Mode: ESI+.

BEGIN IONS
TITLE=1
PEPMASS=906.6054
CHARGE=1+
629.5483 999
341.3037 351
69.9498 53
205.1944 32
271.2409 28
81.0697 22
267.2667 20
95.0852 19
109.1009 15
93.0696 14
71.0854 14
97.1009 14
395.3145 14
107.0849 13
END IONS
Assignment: PI 38:3, C47H85O13P, [M+NH4]+; phosphatidylinositol by its class-specific fragments.
Peak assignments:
  m/z 341.3037 C21H41O3+
  m/z 629.5483 C41H73O4+

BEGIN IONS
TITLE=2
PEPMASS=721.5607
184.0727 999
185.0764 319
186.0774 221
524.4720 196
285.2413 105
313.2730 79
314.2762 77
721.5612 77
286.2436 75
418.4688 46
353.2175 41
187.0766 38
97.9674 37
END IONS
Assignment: No confident match or formula.

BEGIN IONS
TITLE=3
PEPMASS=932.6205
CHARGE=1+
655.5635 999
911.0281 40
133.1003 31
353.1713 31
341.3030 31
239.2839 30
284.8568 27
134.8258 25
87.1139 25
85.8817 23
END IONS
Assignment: Level 3: PI 40:4 | C49H87O13P | [M+NH4]+. Sum composition; the individual chains are not resolved.
Peak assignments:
  m/z 655.5635 C43H75O4+

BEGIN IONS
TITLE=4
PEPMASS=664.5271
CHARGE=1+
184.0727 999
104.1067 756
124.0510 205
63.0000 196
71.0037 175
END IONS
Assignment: [M+H]+ of PC O-28:0, C36H74NO7P (rule-based lipid annotation).
Peak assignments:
  m/z 104.1067 C5H14NO+
  m/z 184.0727 C5H15NO4P+

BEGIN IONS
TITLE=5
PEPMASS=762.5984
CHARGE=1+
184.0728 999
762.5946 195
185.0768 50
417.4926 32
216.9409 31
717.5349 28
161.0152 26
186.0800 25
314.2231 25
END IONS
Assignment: [M+H]+ of PC 34:0, C42H84NO8P (rule-based lipid annotation).
Peak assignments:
  m/z 184.0728 C5H15NO4P+
  m/z 762.5946 precursor

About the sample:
Organism or sample type: Homo sapiens
MS platform: Thermo Q Exactive Orbitrap
Genotype: empty vector control
Strain: CWR22res
Extract: butanol-methanol 1:1
Material: prostate cancer cells
This injection: chromatography: Reversed phase; Acquity CSH C18 (100 x 2.1mm, 1.7um); condition: CWR22res_EV
Title: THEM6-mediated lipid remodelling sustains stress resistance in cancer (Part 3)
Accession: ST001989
